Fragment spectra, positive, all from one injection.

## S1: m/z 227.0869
[83.0223,6]
[84.9605,25]
[88.1128,6]
[95.0223,5] "C2H4N2NaO+ loss of C3H8N4O2"
[102.1284,31]
[112.0487,20]
[138.0277,28] "C3H5N3NaO2+ loss of C2H7N3O"
[143.9971,4]
[150.0665,4]
[155.0542,11]
[167.0543,100] "C4H8N4NaO2+ loss of CH4N2O"
[182.0929,6]
[227.0866,58] "C5H12N6NaO3+ (precursor)"
ID: C5H12N6NaO3+; most likely C5H12N6O3 as [M+Na]+. No structure assigned. tR 98 s.
Chance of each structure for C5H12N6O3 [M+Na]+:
Dimethylene triurea, NC(=O)NCNC(=O)NCNC(N)=O 0.41
none of these 0.59

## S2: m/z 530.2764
[57.0708,6] "C4H9+"
[59.0612,6]
[70.0659,6] "C4H8N+"
[71.0864,6] "C5H11+"
[74.0610,14] "C3H8NO+"
[88.1127,5] "C5H14N+"
[101.0605,11] "C5H9O2+"
[102.0920,18] "C5H12NO+"
[112.1128,6] "C7H14N+"
[116.0711,50] "C5H10NO2+"
[151.0758,17] "C9H11O2+"
[165.0912,11] "C10H13O2+"
[189.0911,14] "C12H13O2+"
[216.1234,100] "C10H18NO4+"
[217.1267,5]
[327.1601,6] "C20H23O4+"
[370.2030,11] "C22H28NO4+ loss of C7H12O4"
[487.3573,9]
[488.3594,6]
[530.2766,86] "C29H40NO8+ (precursor)"
ID: C29H40NO8+; most likely C29H40NO8 as [M]+. No structure assigned. tR 102 s.

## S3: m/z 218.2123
[57.0708,2] "C4H9+ loss of C8H19NO2"
[70.0660,5] "C4H8N+ loss of C8H20O2"
[71.0864,3] "C5H11+ loss of C7H17NO2"
[75.0448,1] "C3H7O2+ loss of C9H21N"
[88.0764,13] "C4H10NO+ loss of C8H18O"
[95.0498,1]
[102.0920,3] "C5H12NO+ loss of C7H16O"
[105.0705,1]
[106.0869,8] "C4H12NO2+ loss of C8H16"
[113.0351,2]
[113.0602,1]
[141.0009,2]
[142.1230,2]
[148.0760,1]
[156.1752,1] "C10H22N+ loss of C2H6O2"
[159.0556,1]
[162.0922,1]
[174.0919,1]
[174.1850,1] "C10H24NO+ loss of C2H4O"
[176.1073,1]
[188.1074,1]
[189.1149,1]
[190.1228,2]
[200.2015,7] "C12H26NO+ loss of H2O"
[201.2046,1]
[202.1232,1]
[218.2117,100] "C12H28NO2+ (precursor)"
ID: C12H28NO2+; most likely C12H27NO2 as [M+H]+. No structure assigned. tR 110 s.
Chance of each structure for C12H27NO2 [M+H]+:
2-[2-hydroxyethyl(octyl)amino]ethanol, CCCCCCCCN(CCO)CCO 0.44
none of these 0.56

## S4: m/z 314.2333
[59.0613,10]
[60.0818,8] "C3H10N+"
[69.0709,4] "C5H9+"
[85.0292,100] "C4H5O2+"
[86.0325,4]
[88.1130,5] "C5H14N+"
[227.1181,18]
[255.1134,15]
[255.1574,6]
[269.1288,8]
[287.1391,10]
[297.1241,9]
[314.2332,45] "C17H32NO4+ (precursor)"
ID: Ion formula C17H32NO4+; adduct and structure open. Class: Fatty Acyls. tR 116 s.

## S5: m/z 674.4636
[57.0708,4] "C4H9+"
[59.0613,5]
[71.0500,5] "C4H7O+"
[83.0499,21] "C5H7O+"
[101.0605,7] "C5H9O2+"
[103.0396,100] "C4H7O3+"
[104.0431,5]
[107.0497,32] "C7H7O+"
[149.0600,14] "C9H9O2+"
[159.0807,4] "C11H11O+"
[161.0812,8] "C7H13O4+"
[163.1120,57] "C11H15O+"
[164.1158,4]
[219.1747,23] "C15H23O+"
[267.1230,89] "C14H19O5+"
[268.1262,10]
[315.1281,7]
[316.1315,7]
[317.1252,49] "C14H21O8+"
[318.1287,6]
[323.1859,74] "C18H27O5+"
[324.1895,9]
[361.1513,7]
[415.1756,24]
[427.0496,6]
[433.1866,11] "C23H29O8+"
[471.2394,21]
[489.2494,27] "C27H37O8+ loss of C12H27N"
[490.2510,5]
[527.3016,30]
[528.3071,8]
[545.3120,33] "C31H45O8+ loss of C8H19N"
[546.3142,8]
[559.1392,6]
[583.3663,4]
[615.2058,17]
ID: C39H64NO8+; most likely C39H60O8 as [M+NH4]+. No structure assigned. tR 256 s.
Chance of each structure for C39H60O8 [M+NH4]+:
CC(C)(C)c1cc(CCC(=O)OCC(CO)(CO)COC(=O)CCc2cc(C(C)(C)C)c(O)c(C(C)(C)C)c2)cc(C(C)(C)C)c1O 0.48
none of these 0.52

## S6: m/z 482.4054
[57.0708,7] "C4H9+"
[59.0613,51]
[71.0864,7] "C5H11+"
[85.1021,5] "C6H13+"
[89.0605,100]
[104.1077,7]
[133.0863,44]
[147.0808,11] "C10H11O+"
[177.1125,10]
[203.0018,4]
[283.1757,64] "C12H27O7+ loss of C13H29N"
[284.1792,5]
[315.1282,26]
[465.2192,19]
[465.3810,5] "C25H53O7+ loss of NH3"
[482.4059,4] "C25H56NO7+ (precursor)"
ID: C25H56NO7+; most likely C25H52O7 as [M+NH4]+. No structure assigned. Class: Organooxygen compounds. tR 259 s.
Chance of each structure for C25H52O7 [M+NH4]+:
CCCCCCCCCCCCCOCCOCCOCCOCCOCCOCCO 0.50
none of these 0.50

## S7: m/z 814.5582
[59.0613,5]
[71.0736,7]
[71.0863,4]
[86.0972,39] "C5H12N+"
[91.9301,6]
[146.9820,23] "C2H5NaO4P+"
[184.0740,9]
[441.2011,14]
[442.2051,4]
[487.1613,11]
[631.4921,100]
[632.4929,28]
[755.4852,27] "C39H73NaO10P+ loss of C3H9N"
[756.4826,4] "C38H72NNaO10P+ loss of C4H10"
[814.5530,58] "C42H82NNaO10P+ (precursor)"
ID: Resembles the [M+Na]+ spectrum of PC 34:1 (m/z 782.5670); the precursor differs by +O2. That gives C42H82NO10P ([M+Na]+). The scaffold is a hypothesis. tR 314 s.

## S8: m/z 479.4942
[58.0660,15] "C3H8N+"
[59.0612,6] "C2H7N2+"
[84.0814,30] "C5H10N+"
[88.1128,100] "C5H14N+"
[89.1163,14]
[91.9286,12]
[123.1173,11] "C9H15+"
[479.4949,24] "C31H63N2O+ (precursor)"
ID: Tentative composition C31H63N2O+. tR 526 s.

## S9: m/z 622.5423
[55.0551,7] "C4H7+"
[57.0345,6] "C3H5O+"
[57.0707,16] "C4H9+"
[58.0661,33]
[59.0612,25]
[67.0551,49] "C5H7+"
[69.0706,37] "C5H9+"
[71.0864,6] "C5H11+"
[79.0549,8] "C6H7+"
[81.0706,48] "C6H9+"
[83.0864,29] "C6H11+"
[88.1129,8]
[91.9328,39]
[93.0705,17] "C7H9+"
[95.0862,50] "C7H11+"
[97.0657,5] "C6H9O+"
[97.1019,22] "C7H13+"
[107.0861,8] "C8H11+"
[109.1017,30] "C8H13+"
[121.1016,17] "C9H13+"
[123.1173,10] "C9H15+"
[135.1173,6] "C10H15+"
[296.3335,7] "C20H42N+"
[310.3104,9] "C20H40NO+"
[325.2740,100] "C20H37O3+"
[326.2764,6]
[335.2601,5] "C21H35O3+"
[337.2741,84] "C21H37O3+"
[338.2794,8]
[339.2894,15] "C21H39O3+"
[366.3727,6] "C24H48NO+"
[383.4389,4]
[506.1922,5]
[587.5057,54] "C38H67O4+ loss of H2O + NH3"
[588.5070,18]
[604.6395,6]
ID: Ion formula C38H72NO5+; adduct and structure open. tR 802 s.

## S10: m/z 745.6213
[59.0613,13] "C2H7N2+"
[67.0551,6] "C5H7+"
[69.0706,7] "C5H9+"
[71.0863,6] "C5H11+"
[79.0550,6] "C6H7+"
[81.0705,9] "C6H9+"
[83.0863,6] "C6H11+"
[86.0971,19] "C5H12N+"
[91.9301,10]
[93.0706,5] "C7H9+"
[95.0862,6] "C7H11+"
[107.0861,4] "C8H11+"
[109.1018,4] "C8H13+"
[121.1018,4] "C9H13+"
[125.0003,9] "C2H6O4P+"
[184.0738,100] "C5H15NO4P+"
[264.2688,29] "C18H34N+"
[364.3574,11] "C24H46NO+"
[586.5923,19] "C40H76NO+ loss of C2H10NO5P"
[587.5953,5]
[604.6049,38] "C40H78NO2+ loss of C2H8NO4P"
[605.6118,12]
[727.6078,6]
ID: Ion formula C42H86N2O6P+; adduct and structure open. Class: Organic phosphoric acids and derivatives. tR 847 s.

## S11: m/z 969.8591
[69.0706,8] "C5H9+"
[79.0548,8] "C6H7+"
[81.0706,26] "C6H9+"
[83.0858,6] "C6H11+"
[84.9120,77]
[86.0969,7] "C5H12N+"
[88.1129,100] "C5H14N+"
[91.9304,38]
[93.0705,13] "C7H9+"
[95.0862,25] "C7H11+"
[102.1286,8] "C6H16N+"
[107.0861,8] "C8H11+"
[109.1016,8] "C8H13+"
[255.9205,7]
[599.5047,10]
[600.5068,10] "C38H66NO4+"
[671.5948,8] "C39H79N2O6+"
[707.2384,8]
ID: Ion formula C61H113N2O6+; adduct and structure open. This ion alone may not settle the call. tR 1016 s.

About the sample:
Source: Homo sapiens
Acquired on: Q-Exactive
Preparation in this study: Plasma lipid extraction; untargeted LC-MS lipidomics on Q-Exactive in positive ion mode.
Clinical group: early-stage lung cancer
Material: plasma
Method: positive mode LC-MS, Q-Exactive
Data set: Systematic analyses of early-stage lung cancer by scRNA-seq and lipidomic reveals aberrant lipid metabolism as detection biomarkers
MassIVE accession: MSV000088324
